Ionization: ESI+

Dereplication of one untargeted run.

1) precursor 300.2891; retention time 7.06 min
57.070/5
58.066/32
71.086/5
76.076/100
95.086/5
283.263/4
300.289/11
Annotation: Ion formula C18H38NO2+; adduct and structure open. Likely class: Fatty Acyls.
Peak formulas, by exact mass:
- 300.289 precursor
- 283.263 C18H35O2+
- 95.086 C7H11+
- 76.076 C3H10NO+
- 71.086 C5H11+
- 58.066 C3H8N+
- 57.070 C4H9+

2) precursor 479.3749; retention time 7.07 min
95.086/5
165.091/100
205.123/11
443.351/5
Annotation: C29H51O5+; most likely C29H50O5 as [M+H]+. No structure assigned. Likely class: Prenol lipids.
Peak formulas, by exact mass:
- 443.351 C29H47O3+
- 205.123 C13H17O2+
- 165.091 C10H13O2+
- 95.086 C7H11+
Candidates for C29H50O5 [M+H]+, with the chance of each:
- Cc1c(C)c2c(c(C)c1O)CCC(C)(CCCC(C)CCCC(C)(O)CCC(O)C(C)(C)O)O2: 0.49
- CCC(O)C(O)CCC(C)(O)CCCC(C)CCCC1(C)CCc2c(C)c(O)c(C)c(C)c2O1: 0.09
- Cc1c(C)c2c(c(C)c1O)CCC(C)(CCCC(CO)CCCC(CO)CCCC(C)CO)O2: 0.07
- other: 0.35

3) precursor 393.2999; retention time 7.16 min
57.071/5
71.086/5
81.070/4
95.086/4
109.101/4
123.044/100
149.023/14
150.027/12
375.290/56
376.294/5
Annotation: C24H41O4+; most likely C24H40O4 as [M+H]+. No structure assigned.
Peak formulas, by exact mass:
- 375.290 C24H39O3+
- 149.023 C8H5O3+
- 123.044 C7H7O2+
- 109.101 C8H13+
- 95.086 C7H11+
- 81.070 C6H9+
- 71.086 C5H11+
- 57.071 C4H9+
Candidates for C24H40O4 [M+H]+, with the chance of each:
- O=C(O)CCCCCCCCCCCCCCCCCc1cc(O)cc(O)c1 (in silico): 0.07
- Dihydromerulinic acid A, CCCCCCCCCCCCCCCCCc1cc(O)cc(O)c1C(=O)O: 0.06
- 18-(2,6-dihydroxyphenyl)octadecanoic acid, O=C(O)CCCCCCCCCCCCCCCCCc1c(O)cccc1O: 0.03
- other: 0.84

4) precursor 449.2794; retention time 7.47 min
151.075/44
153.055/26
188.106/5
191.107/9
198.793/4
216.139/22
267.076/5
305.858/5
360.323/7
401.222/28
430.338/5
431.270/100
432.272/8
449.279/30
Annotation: Ion formula C28H37N2O3+; adduct and structure open.
Peak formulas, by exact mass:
- 449.279 precursor
- 431.270 C28H35N2O2+
- 401.222 C26H29N2O2+
- 267.076 C15H11N2O3+
- 216.139 C14H18NO+
- 191.107 C12H15O2+
- 188.106 C12H14NO+
- 153.055 C8H9O3+
- 151.075 C9H11O2+

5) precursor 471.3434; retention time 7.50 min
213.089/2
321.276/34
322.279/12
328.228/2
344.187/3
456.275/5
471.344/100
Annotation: No confident match or formula.

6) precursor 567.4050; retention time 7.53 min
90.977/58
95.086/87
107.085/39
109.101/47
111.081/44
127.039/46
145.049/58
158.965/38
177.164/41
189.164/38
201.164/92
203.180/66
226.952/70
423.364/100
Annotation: Ion formula C36H55O5+; adduct and structure open. Likely class: Prenol lipids.
Peak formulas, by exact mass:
- 423.364 C30H47O+
- 203.180 C15H23+
- 201.164 C15H21+
- 189.164 C14H21+
- 177.164 C13H21+
- 145.049 C6H9O4+
- 127.039 C6H7O3+
- 111.081 C7H11O+
- 109.101 C8H13+
- 107.085 C8H11+
- 95.086 C7H11+

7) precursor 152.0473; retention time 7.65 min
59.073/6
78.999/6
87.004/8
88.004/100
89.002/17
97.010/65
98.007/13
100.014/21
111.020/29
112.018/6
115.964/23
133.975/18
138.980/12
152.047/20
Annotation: Not annotated.

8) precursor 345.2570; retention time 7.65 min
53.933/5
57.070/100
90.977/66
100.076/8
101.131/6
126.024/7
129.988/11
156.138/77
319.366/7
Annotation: Not annotated.

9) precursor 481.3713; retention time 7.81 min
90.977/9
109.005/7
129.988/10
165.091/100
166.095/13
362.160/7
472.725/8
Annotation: No confident match or formula.

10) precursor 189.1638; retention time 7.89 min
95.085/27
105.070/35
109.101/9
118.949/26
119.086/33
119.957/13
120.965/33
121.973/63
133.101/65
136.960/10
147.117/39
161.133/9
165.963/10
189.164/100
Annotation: Ion formula C14H21+; adduct and structure open.
Peak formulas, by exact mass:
- 189.164 precursor
- 161.133 C12H17+
- 147.117 C11H15+
- 133.101 C10H13+
- 119.086 C9H11+
- 109.101 C8H13+
- 105.070 C8H9+
- 95.085 C7H11+

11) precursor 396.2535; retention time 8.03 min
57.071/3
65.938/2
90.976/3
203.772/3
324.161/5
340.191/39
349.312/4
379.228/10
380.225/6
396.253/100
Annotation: Ion formula C25H34NO3+; adduct and structure open.
Peak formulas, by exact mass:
- 396.253 precursor
- 379.228 C25H31O3+
- 340.191 C21H26NO3+
- 324.161 C20H22NO3+
- 57.071 C4H9+

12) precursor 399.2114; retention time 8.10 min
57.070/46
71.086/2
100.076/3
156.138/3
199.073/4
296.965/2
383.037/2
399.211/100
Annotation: No annotation.

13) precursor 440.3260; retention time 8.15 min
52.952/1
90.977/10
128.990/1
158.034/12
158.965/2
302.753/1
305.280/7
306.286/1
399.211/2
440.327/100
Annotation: Unknown.

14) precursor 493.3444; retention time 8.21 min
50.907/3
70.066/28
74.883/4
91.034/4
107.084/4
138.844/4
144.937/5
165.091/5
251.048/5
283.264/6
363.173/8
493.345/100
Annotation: Not annotated.

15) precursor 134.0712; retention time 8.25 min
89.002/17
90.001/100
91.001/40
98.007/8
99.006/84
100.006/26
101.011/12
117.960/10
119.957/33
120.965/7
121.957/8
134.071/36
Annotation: Not annotated.

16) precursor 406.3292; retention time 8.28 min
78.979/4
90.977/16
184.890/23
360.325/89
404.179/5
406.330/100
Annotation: C23H45NNaO3+; most likely C23H45NO3 as [M+Na]+. No structure assigned. Another ion of the same compound would help confirm this.
Peak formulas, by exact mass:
- 406.330 precursor
- 360.325 C22H43NNaO+
- 78.979 C2NaO2+

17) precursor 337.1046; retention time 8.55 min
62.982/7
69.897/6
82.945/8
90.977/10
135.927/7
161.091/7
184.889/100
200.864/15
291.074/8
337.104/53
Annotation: No confident match or formula.

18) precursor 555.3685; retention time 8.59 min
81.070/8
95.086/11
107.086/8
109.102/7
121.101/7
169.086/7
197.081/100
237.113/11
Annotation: Ion formula C34H51O6+; adduct and structure open.
Peak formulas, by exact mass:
- 237.113 C13H17O4+
- 197.081 C10H13O4+
- 169.086 C9H13O3+
- 121.101 C9H13+
- 109.102 C8H13+
- 107.086 C8H11+
- 95.086 C7H11+
- 81.070 C6H9+

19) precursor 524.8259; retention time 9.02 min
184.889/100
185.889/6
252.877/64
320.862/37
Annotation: No confident match or formula.

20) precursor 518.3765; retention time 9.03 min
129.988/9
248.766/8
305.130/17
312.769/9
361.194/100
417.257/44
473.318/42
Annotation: No annotation.

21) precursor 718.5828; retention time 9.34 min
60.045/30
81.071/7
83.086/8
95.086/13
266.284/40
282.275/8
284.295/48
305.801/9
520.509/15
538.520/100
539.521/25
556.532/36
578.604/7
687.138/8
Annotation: C40H80NO9+; most likely C40H79NO9 as [M+H]+. No structure assigned.
Peak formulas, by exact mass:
- 556.532 C34H70NO4+
- 538.520 C34H68NO3+
- 520.509 C34H66NO2+
- 284.295 C18H38NO+
- 266.284 C18H36N+
- 95.086 C7H11+
- 83.086 C6H11+
- 81.071 C6H9+
- 60.045 C2H6NO+
